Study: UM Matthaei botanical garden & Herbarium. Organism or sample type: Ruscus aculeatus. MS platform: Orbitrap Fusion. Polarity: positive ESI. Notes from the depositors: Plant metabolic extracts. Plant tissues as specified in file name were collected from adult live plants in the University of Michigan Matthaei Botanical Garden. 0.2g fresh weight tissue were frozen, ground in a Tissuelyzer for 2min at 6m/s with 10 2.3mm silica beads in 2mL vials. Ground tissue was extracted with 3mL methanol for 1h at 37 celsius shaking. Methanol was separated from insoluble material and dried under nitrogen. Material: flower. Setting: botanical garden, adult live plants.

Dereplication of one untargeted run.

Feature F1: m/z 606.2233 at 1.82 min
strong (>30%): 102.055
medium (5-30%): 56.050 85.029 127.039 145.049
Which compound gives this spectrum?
Composition C22H40NO18+; not identified further.
Annotated peaks: 56.050: C3H6N+; 85.029: C4H5O2+; 102.055: C4H8NO2+; 127.039: C6H7O3+; 145.049: C6H9O4+

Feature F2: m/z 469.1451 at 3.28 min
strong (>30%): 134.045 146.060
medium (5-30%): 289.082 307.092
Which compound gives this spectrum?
Level 4: C20H25N2O11+.
Annotated peaks: 134.045: C4H8NO4+; 146.060: C9H8NO+; 289.082: C14H13N2O5+; 307.092: C14H15N2O6+

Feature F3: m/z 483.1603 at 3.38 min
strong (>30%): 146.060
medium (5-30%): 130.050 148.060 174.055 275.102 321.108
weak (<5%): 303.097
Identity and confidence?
Ion C21H27N2O11+, likely [M+H]+ of C21H26N2O11; structure open. Likely class: Carboxylic acids and derivatives.
Possible structures for C21H26N2O11 [M+H]+ (probability): O=C(O)CCC(NC(=O)Cc1c[nH]c2cc(OC3OC(CO)C(O)C(O)C3O)ccc12)C(=O)O (in silico) 6%; O=C(O)CCC(NC(=O)Cc1c[nH]c2ccc(OC3OC(CO)C(O)C(O)C3O)cc12)C(=O)O (in silico) 6%; none of these 88%
Annotated peaks: 130.050: C5H8NO3+; 146.060: C9H8NO+; 148.060: C5H10NO4+; 174.055: C10H8NO2+; 275.102: C14H15N2O4+; 303.097: C15H15N2O5+; 321.108: C15H17N2O6+

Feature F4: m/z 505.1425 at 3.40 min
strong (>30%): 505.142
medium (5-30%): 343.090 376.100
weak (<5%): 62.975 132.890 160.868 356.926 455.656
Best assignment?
Ion C21H26N2NaO11+, likely [M+Na]+ of C21H26N2O11; structure open. This ion alone may not settle the call.
Annotated peaks: 343.090: C15H16N2NaO6+; 376.100: C16H19NNaO8+; 505.142: C21H26N2NaO11+ (precursor)

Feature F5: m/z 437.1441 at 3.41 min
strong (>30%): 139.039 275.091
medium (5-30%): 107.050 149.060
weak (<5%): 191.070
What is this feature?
[M+H]+ of C21H24O10: OCC1OC(Oc2cc(O)c3c(c2)OC(c2ccc(O)cc2)C(O)C3)C(O)C(O)C1O, or an isomer much like it. Likely class: Flavonoids.
Possible structures for C21H24O10 [M+H]+ (probability): OCC1OC(Oc2cc(O)c3c(c2)OC(c2ccc(O)cc2)C(O)C3)C(O)C(O)C1O 39%; epiafzelechin 3-o-beta-d-allopyranoside, OCC1OC(OC2Cc3c(O)cc(O)cc3OC2c2ccc(O)cc2)C(O)C(O)C1O 7%; OCC1OC(Oc2cc(O)cc3c2CC(O)C(c2ccc(O)cc2)O3)C(O)C(O)C1O 4%; OCC1OC(Oc2ccc(C3Oc4cc(O)cc(O)c4CC3O)cc2)C(O)C(O)C1O 4%; none of these 46%
Annotated peaks: 107.050: C7H7O+; 139.039: C7H7O3+; 149.060: C9H9O2+; 191.070: C11H11O3+; 275.091: C15H15O5+

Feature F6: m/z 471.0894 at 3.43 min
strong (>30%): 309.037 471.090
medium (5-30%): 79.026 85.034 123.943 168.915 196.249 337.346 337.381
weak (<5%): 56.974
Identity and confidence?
Composition C21H20NaO11+; not identified further.
Possible structures for C21H20O11 [M+Na]+ (probability): Maritimetin-6-O-glucoside, O=C1C(=Cc2ccc(O)c(O)c2)Oc2c1ccc(OC1OC(CO)C(O)C(O)C1O)c2O 9%; aureusidin 6-O-beta-glucoside, O=C1C(=Cc2ccc(O)c(O)c2)Oc2cc(OC3OC(CO)C(O)C(O)C3O)cc(O)c21 5%; none of these 86%
Annotated peaks: 309.037: C15H10NaO6+; 471.090: C21H20NaO11+ (precursor)

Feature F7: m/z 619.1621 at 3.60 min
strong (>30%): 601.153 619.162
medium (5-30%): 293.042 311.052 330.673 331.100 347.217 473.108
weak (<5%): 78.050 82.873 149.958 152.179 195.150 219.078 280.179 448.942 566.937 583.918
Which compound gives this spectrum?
Ion C27H32NaO15+, likely [M+Na]+ of C27H32O15; structure open.
Annotated peaks: 219.078: C14H12NaO+; 293.042: C15H10NaO5+; 311.052: C15H12NaO6+; 331.100: C12H20NaO9+; 473.108: C23H21O11+; 601.153: C27H30NaO14+ loss of H2O; 619.162: C27H32NaO15+ (precursor)

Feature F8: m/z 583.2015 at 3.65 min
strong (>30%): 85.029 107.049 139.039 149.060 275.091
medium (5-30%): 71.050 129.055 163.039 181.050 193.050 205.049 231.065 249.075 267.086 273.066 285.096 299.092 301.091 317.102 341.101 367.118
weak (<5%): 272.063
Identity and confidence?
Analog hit: Neoeriocitrin | CC1OC(OC2C(Oc3cc(O)c4c(c3)OC(c3ccc(O)c(O)c3)CC4=O)OC(CO)C(O)C2O)C(O)C(O)C1O | [M+H]+ | delta -13.9793 | +H2 -O. 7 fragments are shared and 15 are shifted. Ion C27H35O14+, neutral C27H34O14. The link is tentative.
Annotated peaks: 71.050: C4H7O+; 85.029: C4H5O2+; 129.055: C6H9O3+; 139.039: C7H7O3+; 149.060: C9H9O2+; 163.039: C9H7O3+; 181.050: C9H9O4+; 205.049: C11H9O4+; 231.065: C13H11O4+; 249.075: C13H13O5+; 275.091: C15H15O5+; 299.092: C17H15O5+; 341.101: C19H17O6+

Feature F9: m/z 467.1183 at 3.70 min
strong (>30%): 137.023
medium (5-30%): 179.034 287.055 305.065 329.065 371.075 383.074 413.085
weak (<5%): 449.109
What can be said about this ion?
Ion C21H23O12+, likely [M+H]+ of C21H22O12; structure open.
Annotated peaks: 137.023: C7H5O3+; 179.034: C9H7O4+; 287.055: C15H11O6+; 305.065: C15H13O7+; 329.065: C17H13O7+; 371.075: C19H15O8+ loss of C2H8O4; 449.109: C21H21O11+ loss of H2O

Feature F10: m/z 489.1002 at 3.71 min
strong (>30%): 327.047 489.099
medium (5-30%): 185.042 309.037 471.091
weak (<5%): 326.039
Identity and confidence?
Ion C21H22NaO12+, likely [M+Na]+ of C21H22O12; structure open.
Annotated peaks: 185.042: C6H10NaO5+; 309.037: C15H10NaO6+; 327.047: C15H12NaO7+; 471.091: C21H20NaO11+ loss of H2O; 489.099: C21H22NaO12+ (precursor)

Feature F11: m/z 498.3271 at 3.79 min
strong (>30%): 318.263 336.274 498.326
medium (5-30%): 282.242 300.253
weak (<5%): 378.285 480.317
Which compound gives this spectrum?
Composition C23H48NO10+; not identified further.
Annotated peaks: 300.253: C17H34NO3+; 318.263: C17H36NO4+; 336.274: C17H38NO5+; 378.285: C19H40NO6+; 480.317: C23H46NO9+ loss of H2O; 498.326: C23H48NO10+ (precursor)

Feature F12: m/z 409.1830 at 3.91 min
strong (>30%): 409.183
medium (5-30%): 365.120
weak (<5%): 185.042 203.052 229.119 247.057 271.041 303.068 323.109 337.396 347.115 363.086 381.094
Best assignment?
Ion C19H30NaO8+, likely [M+Na]+ of C19H30O8; structure open.
Possible structures for C19H30O8 [M+Na]+ (probability): CC(=O)C=CC12OC1(C)CC(OC1OC(CO)C(O)C(O)C1O)CC2(C)C 6%; Citroside A, CC(=O)C=C=C1C(C)(C)CC(O)CC1(C)OC1OC(CO)C(O)C(O)C1O 6%; CC1=C(C=CC(C)OC2OC(CO)C(O)C(O)C2O)C(C)(C)CC(O)C1=O 5%; CC(=O)C=C(O)C1=C(C)CC(OC2OC(CO)C(O)C(O)C2O)CC1(C)C 5%; none of these 78%
Annotated peaks: 185.042: C6H10NaO5+; 203.052: C6H12NaO6+; 247.057: C11H12NaO5+; 365.120: C16H22NaO8+ loss of C3H8; 409.183: C19H30NaO8+ (precursor)

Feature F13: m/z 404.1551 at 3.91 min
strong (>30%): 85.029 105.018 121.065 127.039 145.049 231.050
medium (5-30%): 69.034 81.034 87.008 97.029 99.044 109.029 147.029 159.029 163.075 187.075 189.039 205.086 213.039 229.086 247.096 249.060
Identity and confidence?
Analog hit: a known compound | Cc1cc(OC2OC(COC(=O)CC(=O)O)C(O)C(O)C2O)c(C(C)C)cc1O | [M+NH4]+ | delta -28.0313 | -C2H4. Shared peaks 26, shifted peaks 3. So [M+NH4]+ of C17H22O10. Treat the relationship as a lead only.
Annotated peaks: 69.034: C4H5O+; 81.034: C5H5O+; 85.029: C4H5O2+; 87.008: C3H3O3+; 97.029: C5H5O2+; 99.044: C5H7O2+; 105.018: C3H5O4+; 109.029: C6H5O2+; 121.065: C8H9O+; 127.039: C6H7O3+; 145.049: C6H9O4+; 147.029: C5H7O5+; 159.029: C6H7O5+; 163.075: C10H11O2+; 189.039: C7H9O6+; 213.039: C9H9O6+; 231.050: C9H11O7+

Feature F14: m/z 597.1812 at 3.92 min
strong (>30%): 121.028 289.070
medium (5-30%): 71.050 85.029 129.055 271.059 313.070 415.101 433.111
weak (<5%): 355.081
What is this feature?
Ion C27H33O15+, likely [M+H]+ of C27H32O15; structure open.
Annotated peaks: 71.050: C4H7O+; 85.029: C4H5O2+; 121.028: C7H5O2+; 129.055: C6H9O3+; 289.070: C15H13O6+; 313.070: C17H13O6+; 355.081: C19H15O7+

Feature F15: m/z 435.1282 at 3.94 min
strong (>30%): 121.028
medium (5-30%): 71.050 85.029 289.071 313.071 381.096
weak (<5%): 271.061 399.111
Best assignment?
Composition C21H23O10+; not identified further.
Annotated peaks: 71.050: C4H7O+; 85.029: C4H5O2+; 121.028: C7H5O2+; 271.061: C15H11O5+; 289.071: C15H13O6+; 313.071: C17H13O6+

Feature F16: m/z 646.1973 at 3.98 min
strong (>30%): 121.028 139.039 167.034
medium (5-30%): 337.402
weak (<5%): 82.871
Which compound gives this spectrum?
Composition C27H36NO17+; not identified further.
Annotated peaks: 121.028: C7H5O2+; 139.039: C7H7O3+; 167.034: C8H7O4+

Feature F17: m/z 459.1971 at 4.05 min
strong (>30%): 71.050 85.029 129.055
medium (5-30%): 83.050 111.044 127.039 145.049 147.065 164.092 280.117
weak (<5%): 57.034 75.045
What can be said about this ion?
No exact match. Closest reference: {[2-O-(6-Deoxy-alpha-L-mannopyranosyl)-beta-D-glucopyranosyl]oxy}(4-hydroxyphenyl)acetonitrile, CC1OC(OC2C(OC(C#N)c3ccc(O)cc3)OC(CO)C(O)C2O)C(O)C(O)C1O ([M+NH4]+ 475.1922), shifted by -15.9949 (-O). 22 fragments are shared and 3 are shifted. That gives C20H27NO10 ([M+NH4]+). Probably one oxygen fewer (a deoxy form); the site is not known. Treat the relationship as a lead only.
Annotated peaks: 57.034: C3H5O+; 71.050: C4H7O+; 75.045: C3H7O2+; 83.050: C5H7O+; 85.029: C4H5O2+; 111.044: C6H7O2+; 127.039: C6H7O3+; 129.055: C6H9O3+; 145.049: C6H9O4+; 147.065: C6H11O4+; 164.092: C6H14NO4+; 280.117: C14H18NO5+

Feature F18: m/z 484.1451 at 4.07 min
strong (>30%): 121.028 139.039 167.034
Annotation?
Ion C21H26NO12+, likely [M+NH4]+ of C21H22O12; structure open.
Annotated peaks: 121.028: C7H5O2+; 139.039: C7H7O3+; 167.034: C8H7O4+

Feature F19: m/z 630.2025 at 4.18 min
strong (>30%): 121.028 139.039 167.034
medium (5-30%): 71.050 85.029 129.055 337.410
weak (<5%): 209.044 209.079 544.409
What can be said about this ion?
Ion C27H36NO16+, likely [M+NH4]+ of C27H32O16; structure open.
Possible structures for C27H32O16 [M+NH4]+ (probability): CC1OC(OCC2OC(OC3=C(c4cc(O)c(O)c(O)c4)OC4C=C(O)C=C(O)C4=C3)C(O)C(O)C2O)C(O)C(O)C1O 10%; CC1OC(OCC2OC(OC3=C(c4ccc(O)c(O)c4)Oc4cc(O)cc(O)c4C3O)C(O)C(O)C2O)C(O)C(O)C1O 7%; none of these 83%
Annotated peaks: 71.050: C4H7O+; 85.029: C4H5O2+; 121.028: C7H5O2+; 129.055: C6H9O3+; 139.039: C7H7O3+; 167.034: C8H7O4+; 209.044: C10H9O5+

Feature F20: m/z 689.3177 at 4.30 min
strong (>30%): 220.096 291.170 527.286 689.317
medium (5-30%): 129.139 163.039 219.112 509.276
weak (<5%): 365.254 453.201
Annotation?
Ion C37H45N4O9+, likely [M+H]+ of C37H44N4O9; structure open. Likely class: Cinnamic acids and derivatives.
Possible structures for C37H44N4O9 [M+H]+ (probability): NCCCN(CCCCN(CCCNC(=O)C=Cc1ccc(O)c(O)c1)C(=O)C=Cc1ccc(O)c(O)c1)C(=O)C=Cc1ccc(O)c(O)c1 16%; O=C(C=Cc1ccc(O)c(O)c1)NCCCNCCCCN(CCCNC(=O)C=Cc1ccc(O)c(O)c1)C(=O)C=Cc1ccc(O)c(O)c1 (in silico) 15%; NCCCNCCCCNCCC(C(=O)C=Cc1ccc(O)c(O)c1)N(C(=O)C=Cc1ccc(O)c(O)c1)C(=O)C=Cc1ccc(O)c(O)c1 7%; none of these 62%
Annotated peaks: 129.139: C7H17N2+; 163.039: C9H7O3+; 219.112: C12H15N2O2+; 220.096: C12H14NO3+; 291.170: C16H23N2O3+; 453.201: C25H29N2O6+; 527.286: C28H39N4O6+; 689.317: C37H45N4O9+ (precursor)
